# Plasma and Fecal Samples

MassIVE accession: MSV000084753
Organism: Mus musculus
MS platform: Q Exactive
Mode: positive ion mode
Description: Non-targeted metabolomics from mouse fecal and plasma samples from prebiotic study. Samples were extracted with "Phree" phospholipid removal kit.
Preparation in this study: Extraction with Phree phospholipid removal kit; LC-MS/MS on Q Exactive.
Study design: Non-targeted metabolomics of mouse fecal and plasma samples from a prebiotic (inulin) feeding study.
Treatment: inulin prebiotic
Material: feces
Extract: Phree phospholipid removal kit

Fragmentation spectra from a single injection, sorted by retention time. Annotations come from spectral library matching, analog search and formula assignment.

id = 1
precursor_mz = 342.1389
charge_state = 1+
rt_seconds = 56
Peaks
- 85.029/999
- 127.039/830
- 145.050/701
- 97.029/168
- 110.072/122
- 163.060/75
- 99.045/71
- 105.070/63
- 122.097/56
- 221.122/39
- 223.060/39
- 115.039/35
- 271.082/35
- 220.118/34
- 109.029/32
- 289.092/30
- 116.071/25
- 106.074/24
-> Ion C12H24NO10+, likely [M+NH4]+ of C12H20O10; structure open. (p = 0.99).
Ranked candidates for C12H20O10 [M+NH4]+: bis-fructose 2',1:2,1'-dianhydride, OCC1OC2(COC3(CO2)OC(CO)C(O)C3O)C(O)C1O 11% | OCC1OC(O)C(O)C(O)C1OC1OC2COC(C2O)C1O 10% | OCC1OC2OCC3(OCC(O)C(O)C3O)OC2C(O)C1O 10% | OCC1OC2OC3C(OC(CO)C(O)C3O)OC2C(O)C1O 10% | OCC1OC2OCC3(OC(CO)C(O)C3O)OC2C(O)C1O 9% | something else 50%
Annotated peaks: 163.060 C6H11O5+ (C6H13NO5 lost) | 145.050 C6H9O4+ (C6H15NO6 lost) | 127.039 C6H7O3+ | 105.070 C8H9+ | 99.045 C5H7O2+ | 97.029 C5H5O2+ | 85.029 C4H5O2+

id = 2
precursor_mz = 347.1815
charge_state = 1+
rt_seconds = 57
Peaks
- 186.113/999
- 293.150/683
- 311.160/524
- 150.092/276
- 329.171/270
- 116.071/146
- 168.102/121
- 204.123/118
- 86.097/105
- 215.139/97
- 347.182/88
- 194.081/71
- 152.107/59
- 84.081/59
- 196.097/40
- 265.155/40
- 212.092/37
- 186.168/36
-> Ion C15H27N2O7+, likely [M+H]+ of C15H26N2O7; structure open. (p = 0.75).
Annotated peaks: 347.182 C15H27N2O7+ (precursor) | 329.171 C15H25N2O6+ (H2O lost) | 311.160 C15H23N2O5+ (2 H2O lost) | 293.150 C15H21N2O4+ (3 H2O lost) | 215.139 C10H19N2O3+ (C5H8O4 lost) | 204.123 C9H18NO4+ (C6H9NO3 lost) | 196.097 C10H14NO3+ (C5H13NO4 lost) | 186.113 C9H16NO3+ (C6H11NO4 lost) | 168.102 C9H14NO2+ (C6H13NO5 lost) | 152.107 C9H14NO+ (C6H13NO6 lost) | 150.092 C9H12NO+ (C6H15NO6 lost) | 116.071 C5H10NO2+ | 86.097 C5H12N+ | 84.081 C5H10N+

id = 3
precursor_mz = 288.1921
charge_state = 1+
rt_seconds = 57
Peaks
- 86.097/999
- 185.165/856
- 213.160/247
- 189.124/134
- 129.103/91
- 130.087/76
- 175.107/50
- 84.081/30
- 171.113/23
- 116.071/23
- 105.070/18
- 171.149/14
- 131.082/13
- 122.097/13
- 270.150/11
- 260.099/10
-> Ion C13H26N3O4+, likely [M+H]+ of C13H25N3O4; structure open. (p = 1.00).
Annotated peaks: 213.160 C11H21N2O2+ (C2H5NO2 lost) | 189.124 C8H17N2O3+ (C5H9NO lost) | 185.165 C10H21N2O+ (C3H5NO3 lost) | 175.107 C7H15N2O3+ (C6H11NO lost) | 130.087 C6H12NO2+ (C7H14N2O2 lost) | 129.103 C6H13N2O+ (C7H13NO3 lost) | 86.097 C5H12N+

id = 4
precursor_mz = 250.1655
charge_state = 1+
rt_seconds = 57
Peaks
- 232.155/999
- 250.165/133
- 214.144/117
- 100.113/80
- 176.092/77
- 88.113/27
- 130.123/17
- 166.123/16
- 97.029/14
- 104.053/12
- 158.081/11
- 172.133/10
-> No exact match. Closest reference: *NC(C=O)C(O)C(O)C(O)CO with * = one 10:1 alkyl chain ([M+H]+ 318.2275), shifted by -68.0626 (-C5H8). Likely C11H23NO5, observed as [M+H]+. The link is tentative.
Annotated peaks: 250.165 C11H24NO5+ (precursor) | 232.155 C11H22NO4+ (H2O lost) | 214.144 C11H20NO3+ (2 H2O lost) | 176.092 C7H14NO4+ (C4H10O lost) | 172.133 C9H18NO2+ (C2H6O3 lost) | 166.123 C10H16NO+ (CH8O4 lost) | 130.123 C7H16NO+ (C4H8O4 lost) | 100.113 C6H14N+ (C5H10O5 lost) | 88.113 C5H14N+ (C6H10O5 lost)

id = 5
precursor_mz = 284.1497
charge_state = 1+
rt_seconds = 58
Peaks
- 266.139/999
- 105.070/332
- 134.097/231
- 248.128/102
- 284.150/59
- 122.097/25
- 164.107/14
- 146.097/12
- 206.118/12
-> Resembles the [M+H]+ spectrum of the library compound (OCC(O)C(O)C(O)C(CO)NCCc1ccccc1, m/z 286.1649); the precursor differs by -H2. Ion C14H22NO5+, neutral C14H21NO5. Most simply two fewer hydrogens (one more ring or double bond), position undetermined.
Annotated peaks: 284.150 C14H22NO5+ (precursor) | 266.139 C14H20NO4+ (H2O lost) | 248.128 C14H18NO3+ (2 H2O lost) | 164.107 C10H14NO+ (C4H8O4 lost) | 146.097 C10H12N+ (C4H10O5 lost) | 134.097 C9H12N+ (C5H10O5 lost) | 122.097 C8H12N+ (C6H10O5 lost) | 105.070 C8H9+ (C6H13NO5 lost)

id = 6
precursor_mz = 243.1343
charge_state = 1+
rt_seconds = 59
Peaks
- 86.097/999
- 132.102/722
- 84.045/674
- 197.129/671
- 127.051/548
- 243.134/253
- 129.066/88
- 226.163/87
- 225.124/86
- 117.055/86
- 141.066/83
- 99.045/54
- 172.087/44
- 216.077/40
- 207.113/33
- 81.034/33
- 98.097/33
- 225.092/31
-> Composition C11H19N2O4+; not identified further. (p = 1.00).
Annotated peaks: 243.134 C11H19N2O4+ (precursor) | 225.124 C11H17N2O3+ (H2O lost) | 197.129 C10H17N2O2+ (CH2O2 lost) | 141.066 C6H9N2O2+ (C5H10O2 lost) | 132.102 C6H14NO2+ (C5H5NO2 lost) | 129.066 C5H9N2O2+ (C6H10O2 lost) | 127.051 C5H7N2O2+ (C6H12O2 lost) | 117.055 C5H9O3+ (C6H10N2O lost) | 99.045 C5H7O2+ (C6H12N2O2 lost) | 86.097 C5H12N+ (C6H7NO4 lost) | 84.045 C4H6NO+ (C7H13NO3 lost)

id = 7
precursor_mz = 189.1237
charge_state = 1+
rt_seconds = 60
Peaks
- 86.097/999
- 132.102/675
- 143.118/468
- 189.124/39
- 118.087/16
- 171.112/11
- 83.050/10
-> Composition C8H17N2O3+; not identified further. Likely class: Carboxylic acids and derivatives. (p = 1.00).
Annotated peaks: 189.124 C8H17N2O3+ (precursor) | 143.118 C7H15N2O+ (CH2O2 lost) | 132.102 C6H14NO2+ (C2H3NO lost) | 86.097 C5H12N+ (C3H5NO3 lost)

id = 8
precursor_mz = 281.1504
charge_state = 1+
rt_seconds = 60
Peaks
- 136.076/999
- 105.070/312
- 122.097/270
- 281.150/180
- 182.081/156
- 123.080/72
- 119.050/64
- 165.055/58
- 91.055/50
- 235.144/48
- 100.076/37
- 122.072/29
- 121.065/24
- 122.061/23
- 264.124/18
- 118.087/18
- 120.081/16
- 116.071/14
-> Composition C14H21N2O4+; not identified further. (p = 0.98).
Annotated peaks: 281.150 C14H21N2O4+ (precursor) | 235.144 C13H19N2O2+ (CH2O2 lost) | 182.081 C9H12NO3+ (C5H9NO lost) | 165.055 C9H9O3+ (C5H12N2O lost) | 136.076 C8H10NO+ (C6H11NO3 lost) | 122.097 C8H12N+ (C6H9NO4 lost) | 119.050 C8H7O+ (C6H14N2O3 lost) | 105.070 C8H9+ (C6H12N2O4 lost) | 91.055 C7H7+ (C7H14N2O4 lost)

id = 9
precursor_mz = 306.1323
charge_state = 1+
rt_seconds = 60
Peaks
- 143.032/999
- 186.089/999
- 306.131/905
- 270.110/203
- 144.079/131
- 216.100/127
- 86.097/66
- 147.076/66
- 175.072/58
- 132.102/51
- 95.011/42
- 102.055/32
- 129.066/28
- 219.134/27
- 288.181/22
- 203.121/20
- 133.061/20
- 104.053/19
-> Ion C14H21NNaO5+, likely [M+Na]+ of C14H21NO5; structure open. (p = 0.99).
Ranked candidates for C14H21NO5 [M+Na]+: 3,4,5,6-tetrahydroxy-2-(2-phenylethylamino)hexanal, O=CC(NCCc1ccccc1)C(O)C(O)C(O)CO 17% | something else 83%
Annotated peaks: 306.131 C14H21NNaO5+ (precursor) | 216.100 C11H15NNaO2+ (C3H6O3 lost) | 186.089 C10H13NNaO+ (C4H8O4 lost) | 144.079 C8H11NNa+ (C6H10O5 lost) | 143.032 C4H8NaO4+ (C10H13NO lost) | 132.102 C6H14NO2+ (C8H7NaO3 lost) | 95.011 C3H4NaO2+ | 86.097 C5H12N+

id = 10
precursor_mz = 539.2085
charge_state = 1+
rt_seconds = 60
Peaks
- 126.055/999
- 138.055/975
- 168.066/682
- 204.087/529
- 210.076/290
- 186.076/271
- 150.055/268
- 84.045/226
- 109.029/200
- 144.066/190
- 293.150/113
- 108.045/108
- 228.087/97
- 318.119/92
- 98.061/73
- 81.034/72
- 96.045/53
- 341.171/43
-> [M+H]+ of C21H34N2O14. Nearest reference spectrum (NAG)(DAM)-None, CC(=O)NC1C(OC2C(COC(C)=O)OC(O)C(NC(C)=O)C2OC(C)C(=O)O)OC(CO)C(O)C1O; the fit is partial, so an isomer is as likely.
Annotated peaks: 210.076 C10H12NO4+ | 204.087 C8H14NO5+ | 186.076 C8H12NO4+ | 168.066 C8H10NO3+ | 150.055 C8H8NO2+ | 144.066 C6H10NO3+ | 138.055 C7H8NO2+ | 126.055 C6H8NO2+ | 109.029 C6H5O2+ | 108.045 C6H6NO+ | 84.045 C4H6NO+

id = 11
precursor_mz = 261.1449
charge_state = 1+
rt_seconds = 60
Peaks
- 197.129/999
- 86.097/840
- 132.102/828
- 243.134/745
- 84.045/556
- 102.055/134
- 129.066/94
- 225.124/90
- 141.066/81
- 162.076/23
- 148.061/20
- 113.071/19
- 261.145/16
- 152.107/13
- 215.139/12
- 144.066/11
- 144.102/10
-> Ion C11H21N2O5+, likely [M+H]+ of C11H20N2O5; structure open. (p = 0.98).
Ranked candidates for C11H20N2O5 [M+H]+: Glu-Leu, CC(C)CC(NC(=O)C(N)CCC(=O)O)C(=O)O 50% | glutamylisoleucine, CCC(C)C(NC(=O)C(N)CCC(=O)O)C(=O)O 4% | something else 46%
Annotated peaks: 261.145 C11H21N2O5+ (precursor) | 243.134 C11H19N2O4+ (H2O lost) | 225.124 C11H17N2O3+ (2 H2O lost) | 197.129 C10H17N2O2+ (CH2O2 + H2O lost) | 141.066 C6H9N2O2+ (C5H12O3 lost) | 132.102 C6H14NO2+ (C5H7NO3 lost) | 129.066 C5H9N2O2+ (C6H12O3 lost) | 102.055 C4H8NO2+ (C7H13NO3 lost) | 86.097 C5H12N+ (C6H9NO5 lost) | 84.045 C4H6NO+ (C7H15NO4 lost)

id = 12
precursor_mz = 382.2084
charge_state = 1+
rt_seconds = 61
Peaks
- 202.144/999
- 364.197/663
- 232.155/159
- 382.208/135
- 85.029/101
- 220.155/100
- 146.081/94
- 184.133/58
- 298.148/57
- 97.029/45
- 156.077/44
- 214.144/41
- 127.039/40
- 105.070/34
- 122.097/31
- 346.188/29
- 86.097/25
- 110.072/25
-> Ion C16H32NO9+, likely [M+H]+ of C16H31NO9; structure open. (p = 0.94).
Annotated peaks: 382.208 C16H32NO9+ (precursor) | 364.197 C16H30NO8+ (H2O lost) | 232.155 C11H22NO4+ (C5H10O5 lost) | 220.155 C10H22NO4+ (C6H10O5 lost) | 214.144 C11H20NO3+ (C5H12O6 lost) | 202.144 C10H20NO3+ (C6H12O6 lost) | 184.133 C10H18NO2+ (C6H14O7 lost) | 146.081 C6H12NO3+ | 127.039 C6H7O3+ | 97.029 C5H5O2+ | 85.029 C4H5O2+

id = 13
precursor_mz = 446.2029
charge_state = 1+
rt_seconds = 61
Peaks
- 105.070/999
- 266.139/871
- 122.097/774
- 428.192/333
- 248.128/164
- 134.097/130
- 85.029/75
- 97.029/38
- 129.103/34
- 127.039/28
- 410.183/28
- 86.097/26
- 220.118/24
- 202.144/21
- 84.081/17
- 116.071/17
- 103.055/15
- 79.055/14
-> Composition C20H32NO10+; not identified further. (p = 0.94).
Annotated peaks: 428.192 C20H30NO9+ (H2O lost) | 266.139 C14H20NO4+ (C6H12O6 lost) | 248.128 C14H18NO3+ (C6H14O7 lost) | 134.097 C9H12N+ | 122.097 C8H12N+ | 105.070 C8H9+ | 85.029 C4H5O2+

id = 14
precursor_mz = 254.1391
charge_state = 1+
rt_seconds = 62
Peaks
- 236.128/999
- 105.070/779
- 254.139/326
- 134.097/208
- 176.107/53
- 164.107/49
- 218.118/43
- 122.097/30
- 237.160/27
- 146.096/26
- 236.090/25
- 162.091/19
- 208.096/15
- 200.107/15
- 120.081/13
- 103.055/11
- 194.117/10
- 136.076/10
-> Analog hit: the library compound | OCC(O)C(O)C(O)CNCCc1ccccc1 | [M+H]+ | delta -2.0157 | -H2. Likely C13H19NO4, observed as [M+H]+. Most simply two fewer hydrogens (one more ring or double bond), position undetermined.
Annotated peaks: 254.139 C13H20NO4+ (precursor) | 236.128 C13H18NO3+ (H2O lost) | 218.118 C13H16NO2+ (2 H2O lost) | 164.107 C10H14NO+ (C3H6O3 lost) | 162.091 C10H12NO+ (C3H8O3 lost) | 146.096 C10H12N+ (C3H8O4 lost) | 134.097 C9H12N+ (C4H8O4 lost) | 122.097 C8H12N+ (C5H8O4 lost) | 120.081 C8H10N+ (C5H10O4 lost) | 105.070 C8H9+ (C5H11NO4 lost) | 103.055 C8H7+ (C5H13NO4 lost)

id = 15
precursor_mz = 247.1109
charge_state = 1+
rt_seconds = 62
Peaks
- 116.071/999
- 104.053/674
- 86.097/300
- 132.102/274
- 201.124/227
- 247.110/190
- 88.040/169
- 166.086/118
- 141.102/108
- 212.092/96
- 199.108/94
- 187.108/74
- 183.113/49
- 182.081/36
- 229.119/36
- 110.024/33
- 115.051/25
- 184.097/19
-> Composition C10H19N2O3S+; not identified further. (p = 1.00).
Annotated peaks: 247.110 C10H19N2O3S+ (precursor) | 201.124 C9H17N2O3+ (CH2S lost) | 199.108 C9H15N2O3+ (CH4S lost) | 187.108 C8H15N2O3+ (C2H4S lost) | 183.113 C9H15N2O2+ (CH4OS lost) | 166.086 C9H12NO2+ (CH7NOS lost) | 141.102 C7H13N2O+ (C3H6O2S lost) | 132.102 C6H14NO2+ (C4H5NOS lost) | 116.071 C5H10NO2+ (C5H9NOS lost) | 104.053 C4H10NS+ (C6H9NO3 lost) | 88.040 C3H6NO2+ (C7H13NOS lost) | 86.097 C5H12N+ (C5H7NO3S lost)

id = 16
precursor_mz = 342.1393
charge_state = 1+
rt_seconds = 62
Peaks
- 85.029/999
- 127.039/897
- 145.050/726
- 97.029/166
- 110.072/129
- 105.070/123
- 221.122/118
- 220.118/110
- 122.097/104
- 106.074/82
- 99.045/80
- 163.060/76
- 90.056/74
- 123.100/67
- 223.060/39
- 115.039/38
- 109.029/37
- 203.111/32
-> Ion C12H24NO10+, likely [M+NH4]+ of C12H20O10; structure open. (p = 0.97).
Ranked candidates for C12H20O10 [M+NH4]+: bis-fructose 2',1:2,1'-dianhydride, OCC1OC2(COC3(CO2)OC(CO)C(O)C3O)C(O)C1O 11% | OCC1OC(O)C(O)C(O)C1OC1OC2COC(C2O)C1O 10% | OCC1OC2OCC3(OCC(O)C(O)C3O)OC2C(O)C1O 10% | OCC1OC2OC3C(OC(CO)C(O)C3O)OC2C(O)C1O 10% | OCC1OC2OCC3(OC(CO)C(O)C3O)OC2C(O)C1O 9% | something else 50%
Annotated peaks: 220.118 C9H18NO5+ (C3H6O5 lost) | 163.060 C6H11O5+ (C6H13NO5 lost) | 145.050 C6H9O4+ (C6H15NO6 lost) | 127.039 C6H7O3+ | 105.070 C8H9+ | 99.045 C5H7O2+ | 97.029 C5H5O2+ | 85.029 C4H5O2+

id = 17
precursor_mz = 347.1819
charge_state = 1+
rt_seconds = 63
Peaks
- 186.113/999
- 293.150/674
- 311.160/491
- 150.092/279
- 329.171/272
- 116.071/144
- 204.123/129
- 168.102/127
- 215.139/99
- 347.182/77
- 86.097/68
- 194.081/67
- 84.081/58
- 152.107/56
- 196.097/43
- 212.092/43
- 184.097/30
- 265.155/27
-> Ion C15H27N2O7+, likely [M+H]+ of C15H26N2O7; structure open. Likely class: Carboxylic acids and derivatives. (p = 0.76).
Annotated peaks: 347.182 C15H27N2O7+ (precursor) | 329.171 C15H25N2O6+ (H2O lost) | 311.160 C15H23N2O5+ (2 H2O lost) | 293.150 C15H21N2O4+ (3 H2O lost) | 215.139 C10H19N2O3+ (C5H8O4 lost) | 212.092 C10H14NO4+ (C5H13NO3 lost) | 204.123 C9H18NO4+ (C6H9NO3 lost) | 196.097 C10H14NO3+ (C5H13NO4 lost) | 186.113 C9H16NO3+ (C6H11NO4 lost) | 168.102 C9H14NO2+ (C6H13NO5 lost) | 152.107 C9H14NO+ (C6H13NO6 lost) | 150.092 C9H12NO+ (C6H15NO6 lost) | 116.071 C5H10NO2+ | 86.097 C5H12N+ | 84.081 C5H10N+

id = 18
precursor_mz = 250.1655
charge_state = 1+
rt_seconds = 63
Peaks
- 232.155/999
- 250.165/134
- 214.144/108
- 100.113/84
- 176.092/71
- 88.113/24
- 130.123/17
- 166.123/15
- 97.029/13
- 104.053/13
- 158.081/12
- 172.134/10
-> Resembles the [M+H]+ spectrum of *NC(C=O)C(O)C(O)C(O)CO with * = one 10:1 alkyl chain (m/z 318.2275); the precursor differs by -C5H8. Ion C11H24NO5+, neutral C11H23NO5. The scaffold is a hypothesis.
Annotated peaks: 250.165 C11H24NO5+ (precursor) | 232.155 C11H22NO4+ (H2O lost) | 214.144 C11H20NO3+ (2 H2O lost) | 176.092 C7H14NO4+ (C4H10O lost) | 172.134 C9H18NO2+ (C2H6O3 lost) | 166.123 C10H16NO+ (CH8O4 lost) | 130.123 C7H16NO+ (C4H8O4 lost) | 100.113 C6H14N+ (C5H10O5 lost) | 88.113 C5H14N+ (C6H10O5 lost)

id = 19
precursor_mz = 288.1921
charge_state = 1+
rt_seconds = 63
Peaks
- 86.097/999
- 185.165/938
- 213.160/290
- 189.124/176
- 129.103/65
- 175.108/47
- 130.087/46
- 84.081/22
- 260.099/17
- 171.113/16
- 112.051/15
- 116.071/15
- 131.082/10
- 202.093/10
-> Ion C13H26N3O4+, likely [M+H]+ of C13H25N3O4; structure open. Likely class: Polypeptides. (p = 1.00).
Annotated peaks: 213.160 C11H21N2O2+ (C2H5NO2 lost) | 189.124 C8H17N2O3+ (C5H9NO lost) | 185.165 C10H21N2O+ (C3H5NO3 lost) | 175.108 C7H15N2O3+ (C6H11NO lost) | 130.087 C6H12NO2+ (C7H14N2O2 lost) | 129.103 C6H13N2O+ (C7H13NO3 lost) | 86.097 C5H12N+

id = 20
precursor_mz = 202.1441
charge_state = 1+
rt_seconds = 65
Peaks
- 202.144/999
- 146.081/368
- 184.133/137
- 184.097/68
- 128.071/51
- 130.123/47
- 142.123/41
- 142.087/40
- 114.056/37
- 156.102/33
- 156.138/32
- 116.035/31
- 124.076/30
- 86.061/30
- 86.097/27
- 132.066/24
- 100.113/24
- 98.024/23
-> Composition C10H20NO3+; not identified further. (p = 0.99).
Annotated peaks: 202.144 C10H20NO3+ (precursor) | 184.133 C10H18NO2+ (H2O lost) | 156.138 C9H18NO+ (CH2O2 lost) | 156.102 C8H14NO2+ (C2H6O lost) | 146.081 C6H12NO3+ (C4H8 lost) | 142.123 C8H16NO+ (C2H4O2 lost) | 142.087 C7H12NO2+ (C3H8O lost) | 132.066 C5H10NO3+ (C5H10 lost) | 130.123 C7H16NO+ (C3H4O2 lost) | 128.071 C6H10NO2+ (C4H10O lost) | 124.076 C7H10NO+ (C3H10O2 lost) | 116.035 C4H6NO3+ (C6H14 lost) | 114.056 C5H8NO2+ (C5H12O lost) | 100.113 C6H14N+ (C4H6O3 lost) | 98.024 C4H4NO2+ (C6H16O lost) | 86.097 C5H12N+ (C5H8O3 lost) | 86.061 C4H8NO+ (C6H12O2 lost)
